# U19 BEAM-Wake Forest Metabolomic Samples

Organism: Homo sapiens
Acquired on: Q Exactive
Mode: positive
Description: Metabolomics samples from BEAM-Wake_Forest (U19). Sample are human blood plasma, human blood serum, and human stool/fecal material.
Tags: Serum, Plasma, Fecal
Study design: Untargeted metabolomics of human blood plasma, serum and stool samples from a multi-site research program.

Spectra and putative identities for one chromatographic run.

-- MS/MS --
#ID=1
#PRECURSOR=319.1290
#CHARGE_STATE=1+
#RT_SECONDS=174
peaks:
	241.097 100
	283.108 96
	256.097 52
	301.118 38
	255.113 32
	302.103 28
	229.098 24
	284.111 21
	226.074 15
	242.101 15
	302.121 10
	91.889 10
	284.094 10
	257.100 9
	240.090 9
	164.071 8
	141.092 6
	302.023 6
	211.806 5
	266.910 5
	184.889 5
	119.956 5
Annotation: Likely formula C16H18N2O5 ([M+H]+, ion C16H19N2O5+).
Ranked candidates for C16H18N2O5 [M+H]+: C=CC1=C(C)C(=O)NC1(O)C=C1NC(=O)C(CCC(=O)O)=C1C (0.19) | C=CC1=C(C)C(=O)NC1=CC1(O)NC(=O)C(CCC(=O)O)=C1C (0.08) | C=CC1=C(C)C(O)(C=C2NC(=O)C(CCC(=O)O)=C2C)NC1=O (0.06) | something else (0.67)
Peak assignments: m/z 141.092 C8H13O2+ loss of C8H6N2O3 | m/z 164.071 C9H10NO2+ loss of C7H9NO3 | m/z 226.074 C13H10N2O2+• | m/z 229.098 C13H13N2O2+ loss of C3H6O3 | m/z 241.097 C14H13N2O2+ loss of C2H6O3 | m/z 255.113 C15H15N2O2+ loss of CH2O2 + H2O | m/z 256.097 C15H14NO3+ loss of CH5NO2 | m/z 283.108 C16H15N2O3+ loss of 2 H2O | m/z 301.118 C16H17N2O4+ loss of H2O | m/z 302.103 C16H16NO5+ loss of NH3

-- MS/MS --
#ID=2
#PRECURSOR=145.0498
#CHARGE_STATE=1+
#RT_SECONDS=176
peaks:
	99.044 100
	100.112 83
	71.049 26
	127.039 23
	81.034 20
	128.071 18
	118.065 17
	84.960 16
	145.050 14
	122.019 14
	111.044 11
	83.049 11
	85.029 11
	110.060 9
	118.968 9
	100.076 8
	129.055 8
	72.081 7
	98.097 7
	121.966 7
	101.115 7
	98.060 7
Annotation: The ion is C6H9O4+.
Peak assignments: m/z 71.049 C4H7O+ loss of C2H2O3 | m/z 81.034 C5H5O+ loss of CH2O2 + H2O | m/z 83.049 C5H7O+ loss of CH2O3 | m/z 85.029 C4H5O2+ loss of C2H4O2 | m/z 99.044 C5H7O2+ loss of CH2O2 | m/z 127.039 C6H7O3+ loss of H2O | m/z 145.050 C6H9O4+ (precursor)

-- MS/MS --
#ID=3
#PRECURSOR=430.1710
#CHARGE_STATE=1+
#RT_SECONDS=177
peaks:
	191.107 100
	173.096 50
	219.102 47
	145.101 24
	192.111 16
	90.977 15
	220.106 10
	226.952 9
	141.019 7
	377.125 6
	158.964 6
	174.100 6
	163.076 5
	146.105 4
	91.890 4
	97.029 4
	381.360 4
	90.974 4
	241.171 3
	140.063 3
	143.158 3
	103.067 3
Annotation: Likely formula C19H24O10 ([M+NH4]+, ion C19H28NO10+).
Ranked candidates for C19H24O10 [M+NH4]+: CC(Cc1ccc(C(C)C(=O)OC2OC(C(=O)O)C(O)C(O)C2O)cc1)C(=O)O (0.14) | CC(Cc1ccc(C(C)C(=O)O)cc1)C(=O)OC1OC(C(=O)O)C(O)C(O)C1O (in silico) (0.04) | something else (0.82)
Peak assignments: m/z 97.029 C5H5O2+ | m/z 141.019 C6H5O4+ | m/z 145.101 C11H13+ | m/z 163.076 C10H11O2+ | m/z 173.096 C12H13O+ | m/z 191.107 C12H15O2+ | m/z 219.102 C13H15O3+ | m/z 377.125 C19H21O8+ loss of 2 H2O + NH3

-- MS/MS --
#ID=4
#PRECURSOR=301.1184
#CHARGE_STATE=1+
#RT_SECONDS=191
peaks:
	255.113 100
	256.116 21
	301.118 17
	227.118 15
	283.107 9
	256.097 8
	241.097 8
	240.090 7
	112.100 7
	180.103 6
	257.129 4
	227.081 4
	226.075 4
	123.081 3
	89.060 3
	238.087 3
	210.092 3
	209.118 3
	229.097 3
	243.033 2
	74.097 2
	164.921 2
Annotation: The ion is C16H17N2O4+.
Peak assignments: m/z 180.103 C10H14NO2+ loss of C6H3NO2 | m/z 227.118 C14H15N2O+ loss of C2H2O3 | m/z 241.097 C14H13N2O2+ loss of C2H4O2 | m/z 255.113 C15H15N2O2+ loss of CH2O2 | m/z 256.097 C15H14NO3+ loss of CH3NO | m/z 257.129 C15H17N2O2+ loss of CO2 | m/z 301.118 C16H17N2O4+ (precursor)

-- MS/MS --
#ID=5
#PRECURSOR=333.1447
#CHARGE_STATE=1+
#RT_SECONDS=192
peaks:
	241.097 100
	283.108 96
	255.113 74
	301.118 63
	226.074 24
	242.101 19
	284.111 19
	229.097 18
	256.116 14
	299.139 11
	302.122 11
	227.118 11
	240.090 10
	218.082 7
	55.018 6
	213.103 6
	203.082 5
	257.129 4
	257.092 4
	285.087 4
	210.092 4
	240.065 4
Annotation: Likely formula C17H20N2O5 ([M+H]+, ion C17H21N2O5+).
Peak assignments: m/z 55.018 C3H3O+ | m/z 203.082 C11H11N2O2+ loss of C6H10O3 | m/z 213.103 C13H13N2O+ loss of C4H8O4 | m/z 218.082 C12H12NO3+ loss of C5H9NO2 | m/z 226.074 C13H10N2O2+• | m/z 227.118 C14H15N2O+ loss of C3H6O4 | m/z 229.097 C13H13N2O2+ loss of C4H8O3 | m/z 240.090 C14H12N2O2+• | m/z 241.097 C14H13N2O2+ loss of C3H8O3 | m/z 255.113 C15H15N2O2+ loss of C2H6O3 | m/z 257.092 C14H13N2O3+ loss of C3H8O2 | m/z 257.129 C15H17N2O2+ loss of C2H4O3 | m/z 283.108 C16H15N2O3+ loss of CH6O2 | m/z 285.087 C15H13N2O4+ loss of C2H8O | m/z 301.118 C16H17N2O4+ loss of CH4O

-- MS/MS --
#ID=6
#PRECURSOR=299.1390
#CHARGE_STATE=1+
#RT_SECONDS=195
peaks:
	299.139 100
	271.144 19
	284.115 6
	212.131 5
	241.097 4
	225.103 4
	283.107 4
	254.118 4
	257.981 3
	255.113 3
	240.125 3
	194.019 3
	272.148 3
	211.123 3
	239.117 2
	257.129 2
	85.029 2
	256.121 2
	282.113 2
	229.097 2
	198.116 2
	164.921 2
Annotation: The ion is C17H19N2O3+.
Peak assignments: m/z 85.029 C4H5O2+ | m/z 211.123 C14H15N2+ loss of C3H4O3 | m/z 212.131 C14H16N2+• | m/z 225.103 C14H13N2O+ loss of C3H6O2 | m/z 229.097 C13H13N2O2+ loss of C4H6O | m/z 239.117 C15H15N2O+ loss of C2H4O2 | m/z 240.125 C15H16N2O+• | m/z 241.097 C14H13N2O2+ loss of C3H6O | m/z 254.118 C16H16NO2+ loss of CH3NO | m/z 255.113 C15H15N2O2+ loss of C2H4O | m/z 256.121 C15H16N2O2+• | m/z 257.129 C15H17N2O2+ loss of C2H2O | m/z 271.144 C16H19N2O2+ loss of CO | m/z 282.113 C17H16NO3+ loss of NH3 | m/z 283.107 C16H15N2O3+ loss of CH4 | m/z 284.115 C16H16N2O3+• | m/z 299.139 C17H19N2O3+ (precursor)

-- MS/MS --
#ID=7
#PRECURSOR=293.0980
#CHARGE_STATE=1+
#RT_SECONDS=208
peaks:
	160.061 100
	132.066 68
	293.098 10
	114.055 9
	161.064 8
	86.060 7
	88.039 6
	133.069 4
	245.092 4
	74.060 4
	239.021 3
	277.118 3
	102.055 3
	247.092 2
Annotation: Putatively EDTA (C10H16N2O8, [M+H]+): OC(=O)CN(CCN(CC(=O)O)CC(=O)O)CC(=O)O. (Organic acids and derivatives / Carboxylic acids and derivatives).
Peak assignments: m/z 74.060 C3H8NO+ | m/z 86.060 C4H8NO+ | m/z 88.039 C3H6NO2+ | m/z 102.055 C4H8NO2+ loss of C6H9NO6 | m/z 114.055 C5H8NO2+ loss of C5H9NO6 | m/z 132.066 C5H10NO3+ loss of C5H7NO5 | m/z 160.061 C6H10NO4+ loss of C4H7NO4 | m/z 247.092 C9H15N2O6+ loss of CH2O2 | m/z 293.098 C10H17N2O8+ (precursor)

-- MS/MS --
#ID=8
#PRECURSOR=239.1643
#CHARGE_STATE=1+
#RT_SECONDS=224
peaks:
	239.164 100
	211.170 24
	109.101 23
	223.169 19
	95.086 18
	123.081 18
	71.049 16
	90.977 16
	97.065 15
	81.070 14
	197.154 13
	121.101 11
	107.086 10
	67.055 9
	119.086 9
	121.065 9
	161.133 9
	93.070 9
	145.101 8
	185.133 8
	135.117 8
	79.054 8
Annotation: The ion is C14H23O3+.
Peak assignments: m/z 67.055 C5H7+ loss of C9H16O3 | m/z 71.049 C4H7O+ loss of C10H16O2 | m/z 79.054 C6H7+ loss of C8H16O3 | m/z 81.070 C6H9+ loss of C8H14O3 | m/z 93.070 C7H9+ loss of C7H14O3 | m/z 95.086 C7H11+ loss of C7H12O3 | m/z 97.065 C6H9O+ loss of C8H14O2 | m/z 107.086 C8H11+ loss of C6H12O3 | m/z 109.101 C8H13+ loss of C6H10O3 | m/z 119.086 C9H11+ loss of C5H12O3 | m/z 121.065 C8H9O+ loss of C6H14O2 | m/z 121.101 C9H13+ loss of C5H10O3 | m/z 123.081 C8H11O+ loss of C6H12O2 | m/z 135.117 C10H15+ loss of C4H8O3 | m/z 145.101 C11H13+ loss of C3H10O3 | m/z 161.133 C12H17+ loss of C2H6O3 | m/z 185.133 C14H17+ loss of 3 H2O | m/z 197.154 C12H21O2+ loss of C2H2O | m/z 211.170 C13H23O2+ loss of CO | m/z 239.164 C14H23O3+ (precursor)

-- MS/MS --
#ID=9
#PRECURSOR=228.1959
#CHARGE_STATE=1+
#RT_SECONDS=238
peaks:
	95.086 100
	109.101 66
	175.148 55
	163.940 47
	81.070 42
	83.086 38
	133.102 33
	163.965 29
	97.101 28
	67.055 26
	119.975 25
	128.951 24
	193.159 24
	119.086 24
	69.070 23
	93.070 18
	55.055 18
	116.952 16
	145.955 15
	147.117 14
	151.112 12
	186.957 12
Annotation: The ion is C13H26NO2+. Class: Fatty Acyls.
Peak assignments: m/z 55.055 C4H7+ loss of C9H19NO2 | m/z 67.055 C5H7+ loss of C8H19NO2 | m/z 69.070 C5H9+ loss of C8H17NO2 | m/z 81.070 C6H9+ loss of C7H17NO2 | m/z 83.086 C6H11+ loss of C7H15NO2 | m/z 93.070 C7H9+ loss of C6H17NO2 | m/z 95.086 C7H11+ loss of C6H15NO2 | m/z 97.101 C7H13+ loss of C6H13NO2 | m/z 109.101 C8H13+ loss of C5H13NO2 | m/z 119.086 C9H11+ loss of C4H15NO2 | m/z 133.102 C10H13+ loss of C3H13NO2 | m/z 147.117 C11H15+ loss of C2H11NO2 | m/z 151.112 C10H15O+ loss of C3H11NO | m/z 175.148 C13H19+ loss of 2 H2O + NH3 | m/z 193.159 C13H21O+ loss of H2O + NH3

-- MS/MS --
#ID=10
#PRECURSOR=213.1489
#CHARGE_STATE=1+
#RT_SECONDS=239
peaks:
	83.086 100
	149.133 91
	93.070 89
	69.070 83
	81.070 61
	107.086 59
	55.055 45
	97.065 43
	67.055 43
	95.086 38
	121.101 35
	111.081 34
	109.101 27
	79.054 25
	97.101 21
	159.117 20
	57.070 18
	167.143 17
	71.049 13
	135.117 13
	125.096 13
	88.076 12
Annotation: The ion is C12H21O3+.
Peak assignments: m/z 55.055 C4H7+ loss of C8H14O3 | m/z 57.070 C4H9+ loss of C8H12O3 | m/z 67.055 C5H7+ loss of C7H14O3 | m/z 69.070 C5H9+ loss of C7H12O3 | m/z 71.049 C4H7O+ loss of C8H14O2 | m/z 79.054 C6H7+ loss of C6H14O3 | m/z 81.070 C6H9+ loss of C6H12O3 | m/z 83.086 C6H11+ loss of C6H10O3 | m/z 93.070 C7H9+ loss of C5H12O3 | m/z 95.086 C7H11+ loss of C5H10O3 | m/z 97.065 C6H9O+ loss of C6H12O2 | m/z 97.101 C7H13+ loss of C5H8O3 | m/z 107.086 C8H11+ loss of C4H10O3 | m/z 109.101 C8H13+ loss of C4H8O3 | m/z 111.081 C7H11O+ loss of C5H10O2 | m/z 121.101 C9H13+ loss of C3H8O3 | m/z 125.096 C8H13O+ loss of C4H8O2 | m/z 135.117 C10H15+ loss of C2H6O3 | m/z 149.133 C11H17+ loss of CH2O2 + H2O | m/z 159.117 C12H15+ loss of 3 H2O | m/z 167.143 C11H19O+ loss of CH2O2

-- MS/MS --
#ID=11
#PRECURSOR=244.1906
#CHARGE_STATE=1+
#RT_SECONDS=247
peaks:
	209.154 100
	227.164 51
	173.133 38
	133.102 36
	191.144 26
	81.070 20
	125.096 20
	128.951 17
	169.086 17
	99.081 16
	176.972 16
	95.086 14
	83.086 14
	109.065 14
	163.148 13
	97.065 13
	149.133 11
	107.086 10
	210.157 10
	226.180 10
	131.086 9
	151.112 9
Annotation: The ion is C13H26NO3+.
Peak assignments: m/z 81.070 C6H9+ loss of C7H17NO3 | m/z 83.086 C6H11+ loss of C7H15NO3 | m/z 95.086 C7H11+ loss of C6H15NO3 | m/z 97.065 C6H9O+ loss of C7H17NO2 | m/z 99.081 C6H11O+ loss of C7H15NO2 | m/z 107.086 C8H11+ loss of C5H15NO3 | m/z 109.065 C7H9O+ loss of C6H17NO2 | m/z 125.096 C8H13O+ loss of C5H13NO2 | m/z 131.086 C10H11+ loss of C3H15NO3 | m/z 133.102 C10H13+ loss of C3H13NO3 | m/z 149.133 C11H17+ loss of C2H9NO3 | m/z 151.112 C10H15O+ loss of C3H11NO2 | m/z 163.148 C12H19+ loss of CH7NO3 | m/z 173.133 C13H17+ loss of H9NO3 | m/z 191.144 C13H19O+ loss of 2 H2O + NH3 | m/z 209.154 C13H21O2+ loss of H2O + NH3 | m/z 226.180 C13H24NO2+ loss of H2O | m/z 227.164 C13H23O3+ loss of NH3

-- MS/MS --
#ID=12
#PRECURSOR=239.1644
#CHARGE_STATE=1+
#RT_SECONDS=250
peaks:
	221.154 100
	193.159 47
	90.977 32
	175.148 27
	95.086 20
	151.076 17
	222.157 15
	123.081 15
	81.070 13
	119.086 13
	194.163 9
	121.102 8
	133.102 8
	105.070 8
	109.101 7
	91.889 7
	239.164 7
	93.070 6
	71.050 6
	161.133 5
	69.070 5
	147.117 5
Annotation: Likely formula C14H22O3 ([M+H]+, ion C14H23O3+).
Ranked candidates for C14H22O3 [M+H]+: 3,4-Dimethyl-5-pentyl-2-furanpropanoic acid, CCCCCc1oc(CCC(=O)O)c(C)c1C (0.24) | something else (0.76)
Peak assignments: m/z 69.070 C5H9+ loss of C9H14O3 | m/z 71.050 C4H7O+ loss of C10H16O2 | m/z 81.070 C6H9+ loss of C8H14O3 | m/z 93.070 C7H9+ loss of C7H14O3 | m/z 95.086 C7H11+ loss of C7H12O3 | m/z 105.070 C8H9+ loss of C6H14O3 | m/z 109.101 C8H13+ loss of C6H10O3 | m/z 119.086 C9H11+ loss of C5H12O3 | m/z 121.102 C9H13+ loss of C5H10O3 | m/z 123.081 C8H11O+ loss of C6H12O2 | m/z 133.102 C10H13+ loss of C4H10O3 | m/z 147.117 C11H15+ loss of C3H8O3 | m/z 151.076 C9H11O2+ loss of C5H12O | m/z 161.133 C12H17+ loss of C2H6O3 | m/z 175.148 C13H19+ loss of CH2O2 + H2O | m/z 193.159 C13H21O+ loss of CH2O2 | m/z 221.154 C14H21O2+ loss of H2O | m/z 239.164 C14H23O3+ (precursor)

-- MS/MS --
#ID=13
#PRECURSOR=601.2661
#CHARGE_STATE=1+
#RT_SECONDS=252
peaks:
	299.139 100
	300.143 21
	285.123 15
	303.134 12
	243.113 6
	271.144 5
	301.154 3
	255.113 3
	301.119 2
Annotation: The ion is C33H37N4O7+. Class: Tetrapyrroles and derivatives.
Peak assignments: m/z 243.113 C14H15N2O2+ | m/z 271.144 C16H19N2O2+ | m/z 285.123 C16H17N2O3+ | m/z 299.139 C17H19N2O3+ | m/z 303.134 C16H19N2O4+

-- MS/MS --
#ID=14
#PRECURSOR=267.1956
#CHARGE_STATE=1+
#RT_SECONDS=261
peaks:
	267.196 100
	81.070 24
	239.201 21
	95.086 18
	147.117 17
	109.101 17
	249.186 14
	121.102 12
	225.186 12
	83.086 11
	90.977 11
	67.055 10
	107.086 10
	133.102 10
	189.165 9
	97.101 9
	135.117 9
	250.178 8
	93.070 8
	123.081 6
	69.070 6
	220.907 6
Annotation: The ion is C16H27O3+.
Peak assignments: m/z 67.055 C5H7+ | m/z 69.070 C5H9+ loss of C11H18O3 | m/z 81.070 C6H9+ loss of C10H18O3 | m/z 83.086 C6H11+ loss of C10H16O3 | m/z 93.070 C7H9+ loss of C9H18O3 | m/z 95.086 C7H11+ loss of C9H16O3 | m/z 97.101 C7H13+ loss of C9H14O3 | m/z 107.086 C8H11+ loss of C8H16O3 | m/z 109.101 C8H13+ loss of C8H14O3 | m/z 121.102 C9H13+ loss of C7H14O3 | m/z 123.081 C8H11O+ loss of C8H16O2 | m/z 133.102 C10H13+ loss of C6H14O3 | m/z 135.117 C10H15+ loss of C6H12O3 | m/z 147.117 C11H15+ loss of C5H12O3 | m/z 189.165 C14H21+ loss of C2H6O3 | m/z 225.186 C14H25O2+ loss of C2H2O | m/z 239.201 C15H27O2+ loss of CO | m/z 249.186 C16H25O2+ loss of H2O | m/z 267.196 C16H27O3+ (precursor)

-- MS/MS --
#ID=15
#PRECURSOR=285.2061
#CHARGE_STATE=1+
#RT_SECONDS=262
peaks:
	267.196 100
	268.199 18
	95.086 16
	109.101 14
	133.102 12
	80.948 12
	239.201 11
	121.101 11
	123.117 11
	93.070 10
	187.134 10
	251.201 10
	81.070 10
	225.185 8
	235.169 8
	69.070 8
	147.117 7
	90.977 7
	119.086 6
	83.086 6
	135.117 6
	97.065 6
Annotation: The ion is C16H29O4+.
Peak assignments: m/z 69.070 C5H9+ | m/z 81.070 C6H9+ | m/z 83.086 C6H11+ | m/z 93.070 C7H9+ loss of C9H20O4 | m/z 95.086 C7H11+ loss of C9H18O4 | m/z 97.065 C6H9O+ loss of C10H20O3 | m/z 109.101 C8H13+ loss of C8H16O4 | m/z 119.086 C9H11+ loss of C7H18O4 | m/z 121.101 C9H13+ loss of C7H16O4 | m/z 123.117 C9H15+ loss of C7H14O4 | m/z 133.102 C10H13+ loss of C6H16O4 | m/z 135.117 C10H15+ loss of C6H14O4 | m/z 147.117 C11H15+ loss of C5H14O4 | m/z 187.134 C10H19O3+ loss of C6H10O | m/z 225.185 C14H25O2+ loss of C2H4O2 | m/z 235.169 C15H23O2+ loss of CH6O2 | m/z 239.201 C15H27O2+ loss of CH2O2 | m/z 267.196 C16H27O3+ loss of H2O

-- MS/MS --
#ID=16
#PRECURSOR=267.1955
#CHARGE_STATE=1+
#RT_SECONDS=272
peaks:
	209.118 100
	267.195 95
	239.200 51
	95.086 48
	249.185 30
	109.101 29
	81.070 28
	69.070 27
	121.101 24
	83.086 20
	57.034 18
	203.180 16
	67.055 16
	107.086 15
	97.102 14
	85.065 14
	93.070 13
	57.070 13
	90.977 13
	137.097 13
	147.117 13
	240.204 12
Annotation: Tentative composition C16H27O3+.
Peak assignments: m/z 57.034 C3H5O+ | m/z 57.070 C4H9+ | m/z 67.055 C5H7+ | m/z 69.070 C5H9+ loss of C11H18O3 | m/z 81.070 C6H9+ loss of C10H18O3 | m/z 83.086 C6H11+ loss of C10H16O3 | m/z 85.065 C5H9O+ loss of C11H18O2 | m/z 93.070 C7H9+ loss of C9H18O3 | m/z 95.086 C7H11+ loss of C9H16O3 | m/z 97.102 C7H13+ loss of C9H14O3 | m/z 107.086 C8H11+ loss of C8H16O3 | m/z 109.101 C8H13+ loss of C8H14O3 | m/z 121.101 C9H13+ loss of C7H14O3 | m/z 137.097 C9H13O+ loss of C7H14O2 | m/z 147.117 C11H15+ loss of C5H12O3 | m/z 203.180 C15H23+ loss of CH2O2 + H2O | m/z 209.118 C12H17O3+ loss of C4H10 | m/z 239.200 C15H27O2+ loss of CO | m/z 249.185 C16H25O2+ loss of H2O | m/z 267.195 C16H27O3+ (precursor)

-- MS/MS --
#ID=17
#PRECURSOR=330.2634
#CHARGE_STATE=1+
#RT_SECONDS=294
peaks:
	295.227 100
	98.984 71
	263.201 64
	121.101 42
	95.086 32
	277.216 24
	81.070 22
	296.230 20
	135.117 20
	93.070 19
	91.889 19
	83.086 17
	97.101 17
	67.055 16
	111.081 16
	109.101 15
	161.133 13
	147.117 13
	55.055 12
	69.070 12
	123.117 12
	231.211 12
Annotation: Likely formula C18H32O4 ([M+NH4]+, ion C18H36NO4+).
Peak assignments: m/z 55.055 C4H7+ | m/z 67.055 C5H7+ | m/z 69.070 C5H9+ | m/z 81.070 C6H9+ | m/z 83.086 C6H11+ | m/z 93.070 C7H9+ | m/z 95.086 C7H11+ | m/z 97.101 C7H13+ | m/z 109.101 C8H13+ | m/z 111.081 C7H11O+ | m/z 121.101 C9H13+ | m/z 123.117 C9H15+ | m/z 135.117 C10H15+ loss of C8H21NO4 | m/z 147.117 C11H15+ loss of C7H21NO4 | m/z 161.133 C12H17+ loss of C6H19NO4 | m/z 231.211 C17H27+ loss of CH9NO4 | m/z 263.201 C17H27O2+ loss of CH9NO2 | m/z 277.216 C18H29O2+ loss of 2 H2O + NH3 | m/z 295.227 C18H31O3+ loss of H2O + NH3

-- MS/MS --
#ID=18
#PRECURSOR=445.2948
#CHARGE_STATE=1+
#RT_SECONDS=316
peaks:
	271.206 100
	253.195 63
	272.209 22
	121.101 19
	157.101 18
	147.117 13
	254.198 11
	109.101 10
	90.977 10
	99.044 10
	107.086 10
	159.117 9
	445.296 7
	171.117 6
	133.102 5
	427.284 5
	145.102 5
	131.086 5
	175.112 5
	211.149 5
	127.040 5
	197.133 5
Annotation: The ion is C27H41O5+. Class: Steroids and steroid derivatives.
Peak assignments: m/z 99.044 C5H7O2+ | m/z 107.086 C8H11+ | m/z 109.101 C8H13+ | m/z 121.101 C9H13+ | m/z 127.040 C6H7O3+ | m/z 131.086 C10H11+ | m/z 133.102 C10H13+ | m/z 145.102 C11H13+ | m/z 147.117 C11H15+ | m/z 157.101 C12H13+ | m/z 159.117 C12H15+ | m/z 171.117 C13H15+ | m/z 175.112 C12H15O+ | m/z 197.133 C15H17+ | m/z 211.149 C16H19+ | m/z 253.195 C19H25+ loss of C8H16O5 | m/z 271.206 C19H27O+ loss of C8H14O4 | m/z 427.284 C27H39O4+ loss of H2O | m/z 445.296 C27H41O5+ (precursor)

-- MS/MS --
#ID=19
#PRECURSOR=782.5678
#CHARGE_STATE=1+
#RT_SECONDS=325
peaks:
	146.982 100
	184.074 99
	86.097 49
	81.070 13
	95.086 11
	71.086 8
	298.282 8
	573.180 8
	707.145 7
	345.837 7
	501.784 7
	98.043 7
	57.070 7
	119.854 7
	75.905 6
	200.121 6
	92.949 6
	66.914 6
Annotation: The ion is C42H82NNaO8P+. Class: Glycerophospholipids.
Peak assignments: m/z 57.070 C4H9+ | m/z 71.086 C5H11+ | m/z 81.070 C6H9+ | m/z 86.097 C5H12N+ | m/z 95.086 C7H11+ | m/z 146.982 C2H5NaO4P+

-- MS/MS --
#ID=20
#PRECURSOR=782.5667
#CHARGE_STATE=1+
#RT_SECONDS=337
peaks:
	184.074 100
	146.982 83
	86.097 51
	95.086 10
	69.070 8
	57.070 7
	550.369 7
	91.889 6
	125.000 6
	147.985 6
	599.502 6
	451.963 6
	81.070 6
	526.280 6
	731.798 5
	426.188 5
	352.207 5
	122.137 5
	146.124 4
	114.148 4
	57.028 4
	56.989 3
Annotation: The ion is C42H82NNaO8P+. Class: Glycerophospholipids.
Peak assignments: m/z 57.070 C4H9+ | m/z 69.070 C5H9+ | m/z 81.070 C6H9+ | m/z 86.097 C5H12N+ | m/z 95.086 C7H11+ | m/z 146.982 C2H5NaO4P+ | m/z 599.502 C37H68NaO4+ loss of C5H14NO4P

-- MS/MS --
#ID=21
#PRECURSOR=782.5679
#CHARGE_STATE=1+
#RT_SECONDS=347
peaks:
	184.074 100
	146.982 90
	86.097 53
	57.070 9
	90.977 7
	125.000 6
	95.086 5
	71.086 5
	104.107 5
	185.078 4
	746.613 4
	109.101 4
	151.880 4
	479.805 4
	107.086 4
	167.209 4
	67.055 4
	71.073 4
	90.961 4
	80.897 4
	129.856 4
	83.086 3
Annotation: The ion is C42H82NNaO8P+. Class: Glycerophospholipids.
Peak assignments: m/z 57.070 C4H9+ | m/z 71.086 C5H11+ | m/z 86.097 C5H12N+ | m/z 95.086 C7H11+ | m/z 104.107 C5H14NO+ | m/z 107.086 C8H11+ | m/z 109.101 C8H13+ | m/z 146.982 C2H5NaO4P+

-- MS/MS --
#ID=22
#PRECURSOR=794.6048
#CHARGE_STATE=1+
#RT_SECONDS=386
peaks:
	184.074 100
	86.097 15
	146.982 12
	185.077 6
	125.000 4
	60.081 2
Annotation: Likely formula C46H84NO7P ([M+H]+, ion C46H85NO7P+). Class: Glycerophospholipids.
Peak assignments: m/z 86.097 C5H12N+ | m/z 184.074 C5H15NO4P+

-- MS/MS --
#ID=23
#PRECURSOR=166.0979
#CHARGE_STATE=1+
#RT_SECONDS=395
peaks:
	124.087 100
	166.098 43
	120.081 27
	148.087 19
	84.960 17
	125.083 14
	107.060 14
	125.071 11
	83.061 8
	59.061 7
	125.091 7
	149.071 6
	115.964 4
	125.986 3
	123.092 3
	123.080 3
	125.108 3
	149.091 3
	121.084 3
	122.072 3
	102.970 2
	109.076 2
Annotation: Likely formula C8H11N3O ([M+H]+, ion C8H12N3O+).
Ranked candidates for C8H11N3O [M+H]+: N-(2,4-diaminophenyl)acetamide, CC(=O)Nc1ccc(N)cc1N (0.11) | something else (0.89)
Peak assignments: m/z 59.061 C2H7N2+ loss of C6H5NO | m/z 83.061 C4H7N2+ loss of C4H5NO | m/z 107.060 C6H7N2+ loss of C2H5NO | m/z 124.087 C6H10N3+ loss of C2H2O | m/z 125.071 C6H9N2O+ loss of C2H3N | m/z 148.087 C8H10N3+ loss of H2O | m/z 149.071 C8H9N2O+ loss of NH3 | m/z 166.098 C8H12N3O+ (precursor)

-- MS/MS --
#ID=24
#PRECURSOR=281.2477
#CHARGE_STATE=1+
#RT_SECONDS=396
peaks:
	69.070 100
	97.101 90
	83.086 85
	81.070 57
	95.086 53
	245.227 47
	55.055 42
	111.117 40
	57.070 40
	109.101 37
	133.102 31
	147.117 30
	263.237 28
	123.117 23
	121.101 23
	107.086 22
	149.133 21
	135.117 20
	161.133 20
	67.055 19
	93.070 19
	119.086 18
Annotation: The ion is C18H33O2+. Class: Fatty Acyls.
Peak assignments: m/z 55.055 C4H7+ | m/z 57.070 C4H9+ | m/z 67.055 C5H7+ | m/z 69.070 C5H9+ | m/z 81.070 C6H9+ | m/z 83.086 C6H11+ loss of C12H22O2 | m/z 93.070 C7H9+ loss of C11H24O2 | m/z 95.086 C7H11+ loss of C11H22O2 | m/z 97.101 C7H13+ loss of C11H20O2 | m/z 107.086 C8H11+ loss of C10H22O2 | m/z 109.101 C8H13+ loss of C10H20O2 | m/z 111.117 C8H15+ loss of C10H18O2 | m/z 119.086 C9H11+ loss of C9H22O2 | m/z 121.101 C9H13+ loss of C9H20O2 | m/z 123.117 C9H15+ loss of C9H18O2 | m/z 133.102 C10H13+ loss of C8H20O2 | m/z 135.117 C10H15+ loss of C8H18O2 | m/z 147.117 C11H15+ loss of C7H18O2 | m/z 149.133 C11H17+ loss of C7H16O2 | m/z 245.227 C18H29+ loss of 2 H2O | m/z 263.237 C18H31O+ loss of H2O

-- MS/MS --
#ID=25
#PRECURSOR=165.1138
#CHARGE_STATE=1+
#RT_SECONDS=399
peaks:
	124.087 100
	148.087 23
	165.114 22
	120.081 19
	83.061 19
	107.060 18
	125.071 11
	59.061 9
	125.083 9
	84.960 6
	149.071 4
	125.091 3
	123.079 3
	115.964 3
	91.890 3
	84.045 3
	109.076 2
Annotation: The ion is C8H13N4+.
Peak assignments: m/z 59.061 C2H7N2+ loss of C6H6N2 | m/z 83.061 C4H7N2+ loss of C4H6N2 | m/z 107.060 C6H7N2+ loss of C2H6N2 | m/z 124.087 C6H10N3+ loss of C2H3N | m/z 125.083 C5H9N4+ loss of C3H4 | m/z 148.087 C8H10N3+ loss of NH3 | m/z 165.114 C8H13N4+ (precursor)
